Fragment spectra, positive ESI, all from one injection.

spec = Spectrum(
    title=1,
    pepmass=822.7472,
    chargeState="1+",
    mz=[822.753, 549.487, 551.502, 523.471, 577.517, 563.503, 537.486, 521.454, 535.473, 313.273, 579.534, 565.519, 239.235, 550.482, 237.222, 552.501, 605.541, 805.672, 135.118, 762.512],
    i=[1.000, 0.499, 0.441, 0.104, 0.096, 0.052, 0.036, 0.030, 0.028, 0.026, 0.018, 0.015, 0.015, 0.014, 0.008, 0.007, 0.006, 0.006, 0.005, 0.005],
    assignment=["C51H100NO6+ precursor", "C35H65O4+", "C35H67O4+", "C33H63O4+", "C37H69O4+", "C36H67O4+", "C34H65O4+", "C33H61O4+", "C34H63O4+", "C19H37O3+", "", "", "", "", "", "", "", "", "", ""]
)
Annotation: Likely formula C51H96O6 ([M+NH4]+, ion C51H100NO6+). Likely class: Glycerolipids. Confidence 0.97. Elutes at 10.4 min.

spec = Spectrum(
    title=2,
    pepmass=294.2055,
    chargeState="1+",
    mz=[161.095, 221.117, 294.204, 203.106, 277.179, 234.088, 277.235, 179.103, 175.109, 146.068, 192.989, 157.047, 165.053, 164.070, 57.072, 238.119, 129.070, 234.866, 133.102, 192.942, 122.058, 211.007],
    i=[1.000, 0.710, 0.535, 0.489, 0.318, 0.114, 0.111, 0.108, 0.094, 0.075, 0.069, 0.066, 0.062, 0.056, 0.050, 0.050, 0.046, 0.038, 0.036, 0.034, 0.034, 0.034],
    assignment=["C11H13O+ (C6H15NO2 lost)", "C13H17O3+ (C4H11N lost)", "C17H28NO3+ precursor", "", "C17H25O3+ (NH3 lost)", "", "", "", "C12H15O+ (C5H13NO2 lost)", "", "", "", "C9H9O3+ (C8H19N lost)", "C9H10NO2+ (C8H18O lost)", "", "", "C10H9+ (C7H19NO3 lost)", "", "", "", "", ""]
)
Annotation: Composition C17H28NO3+; not identified further. Confidence 1.00. Elutes at 1.0 min.

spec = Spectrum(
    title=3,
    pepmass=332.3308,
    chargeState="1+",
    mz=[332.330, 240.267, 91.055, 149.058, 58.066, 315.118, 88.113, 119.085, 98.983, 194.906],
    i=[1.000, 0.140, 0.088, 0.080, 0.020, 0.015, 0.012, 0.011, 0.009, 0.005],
    assignment=["C23H42N+ precursor", "C16H34N+ (C7H8 lost)", "C7H7+", "", "C3H8N+", "", "C5H14N+", "C9H11+", "", ""]
)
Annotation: Composition C23H42N+; not identified further. Likely class: Benzene and substituted derivatives. Confidence 1.00. Elutes at 1.7 min.

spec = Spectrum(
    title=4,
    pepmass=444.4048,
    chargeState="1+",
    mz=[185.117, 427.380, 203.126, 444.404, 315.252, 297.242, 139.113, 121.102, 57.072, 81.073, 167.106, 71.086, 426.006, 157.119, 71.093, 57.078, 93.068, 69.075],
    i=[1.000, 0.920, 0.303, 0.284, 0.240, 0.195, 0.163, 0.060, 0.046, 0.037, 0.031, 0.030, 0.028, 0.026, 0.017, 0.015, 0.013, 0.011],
    assignment=["C10H17O3+", "C26H51O4+ (NH3 lost)", "C10H19O4+", "C26H54NO4+ precursor", "C18H35O4+ (C8H19N lost)", "", "C9H15O+", "C9H13+", "", "", "", "", "", "", "", "", "", ""]
)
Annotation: Composition C26H54NO4+; not identified further. Likely class: Fatty Acyls. Confidence 1.00. Elutes at 5.5 min.

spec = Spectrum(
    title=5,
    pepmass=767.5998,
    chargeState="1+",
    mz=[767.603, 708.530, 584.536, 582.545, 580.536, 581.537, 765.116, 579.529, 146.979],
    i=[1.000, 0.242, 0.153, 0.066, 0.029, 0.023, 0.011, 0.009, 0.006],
    assignment=["C42H85N2NaO6P+ precursor", "C39H76NNaO6P+ (C3H9N lost)", "", "", "", "", "", "", ""]
)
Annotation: Lipid SM 37:1;O2 (C42H85N2O6P, [M+Na]+); chains and positions are not fixed. Confidence 0.91. Elutes at 7.0 min.

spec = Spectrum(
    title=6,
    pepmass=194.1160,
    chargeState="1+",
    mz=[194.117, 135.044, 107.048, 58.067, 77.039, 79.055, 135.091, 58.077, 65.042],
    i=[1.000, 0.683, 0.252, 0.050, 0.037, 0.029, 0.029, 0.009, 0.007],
    assignment=["C11H16NO2+ precursor", "C8H7O2+ (C3H9N lost)", "C7H7O+ (C4H9NO lost)", "", "C6H5+ (C5H11NO2 lost)", "C6H7+ (C5H9NO2 lost)", "", "", ""]
)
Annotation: Composition C11H16NO2+; not identified further. Confidence 0.91. Elutes at 2.4 min.

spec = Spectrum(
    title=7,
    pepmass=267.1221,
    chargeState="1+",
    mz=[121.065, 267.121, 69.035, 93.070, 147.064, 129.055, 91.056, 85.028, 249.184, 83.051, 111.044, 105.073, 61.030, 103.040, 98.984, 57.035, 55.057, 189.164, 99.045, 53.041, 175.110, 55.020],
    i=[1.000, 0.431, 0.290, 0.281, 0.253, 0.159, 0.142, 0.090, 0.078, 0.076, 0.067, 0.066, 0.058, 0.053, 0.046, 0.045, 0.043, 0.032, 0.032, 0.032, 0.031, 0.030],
    assignment=["C8H9O+ (C6H10O4 lost)", "C14H19O5+ precursor", "", "C7H9+ (C7H10O5 lost)", "C6H11O4+ (C8H8O lost)", "C6H9O3+ (C8H10O2 lost)", "", "C4H5O2+ (C10H14O3 lost)", "", "", "C6H7O2+ (C8H12O3 lost)", "", "", "C4H7O3+ (C10H12O2 lost)", "", "C3H5O+", "", "", "", "", "", ""]
)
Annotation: Composition C14H19O5+; not identified further. Confidence 1.00. Elutes at 0.6 min.
Possible structures for C14H20O6 [M+H-H2O]+ (probability): Cc1ccc(C2OC(CO)C(O)C(C(O)CO)O2)cc1 (0.06) | Cc1ccc(C2OCC(O)C(C(O)C(O)CO)O2)cc1 (0.06) | none of these (0.88)

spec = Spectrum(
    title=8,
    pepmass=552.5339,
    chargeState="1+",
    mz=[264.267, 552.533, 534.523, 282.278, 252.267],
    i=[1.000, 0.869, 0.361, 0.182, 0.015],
    assignment=["C18H34N+", "C35H70NO3+ precursor", "C35H68NO2+ (H2O lost)", "C18H36NO+", ""]
)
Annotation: Likely formula C35H69NO3 ([M+H]+, ion C35H70NO3+). Likely class: Sphingolipids. Confidence 1.00. Elutes at 7.9 min.

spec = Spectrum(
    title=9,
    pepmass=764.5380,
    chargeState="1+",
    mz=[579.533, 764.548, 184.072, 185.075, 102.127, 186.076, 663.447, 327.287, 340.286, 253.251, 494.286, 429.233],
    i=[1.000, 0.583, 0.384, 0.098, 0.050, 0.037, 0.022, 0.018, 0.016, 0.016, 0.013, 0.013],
    assignment=["C37H71O4+ (C3H8NO6P lost)", "C40H79NO10P+ precursor", "", "", "C6H16N+", "", "", "", "", "", "", ""]
)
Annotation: [M+H]+ of PS 34:0, C40H78NO10P (rule-based lipid annotation). Elutes at 7.9 min.

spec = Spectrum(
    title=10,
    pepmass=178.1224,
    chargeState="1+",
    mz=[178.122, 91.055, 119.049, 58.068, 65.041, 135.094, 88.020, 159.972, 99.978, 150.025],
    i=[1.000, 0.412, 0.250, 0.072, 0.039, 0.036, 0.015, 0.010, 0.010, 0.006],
    assignment=["C11H16NO+ precursor", "C7H7+ (C4H9NO lost)", "C8H7O+ (C3H9N lost)", "", "", "", "", "", "", ""]
)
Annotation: Composition C11H16NO+; not identified further. Confidence 1.00. Elutes at 3.4 min.
Possible structures for C11H16NO [M]+ (probability): trimethyl-(2-oxo-1-phenylethyl)azanium, C[N+](C)(C)C(C=O)c1ccccc1 (0.09) | (4-formylphenyl)methyl-trimethylazanium, C[N+](C)(C)Cc1ccc(C=O)cc1 (0.09) | trimethyl(phenacyl)azanium, C[N+](C)(C)CC(=O)c1ccccc1 (0.07) | none of these (0.75)

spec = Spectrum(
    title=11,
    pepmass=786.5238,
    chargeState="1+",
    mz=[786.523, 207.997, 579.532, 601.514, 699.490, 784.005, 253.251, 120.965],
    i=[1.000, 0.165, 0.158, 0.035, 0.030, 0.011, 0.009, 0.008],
    assignment=["C40H78NNaO10P+ precursor", "C3H8NNaO6P+", "", "", "", "", "C17H33O+", ""]
)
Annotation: Likely formula C40H78NO10P ([M+Na]+, ion C40H78NNaO10P+). Likely class: Glycerophospholipids. Confidence 0.97. Elutes at 6.3 min.

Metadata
Sample: material: lipid standards; run type: standard
Project: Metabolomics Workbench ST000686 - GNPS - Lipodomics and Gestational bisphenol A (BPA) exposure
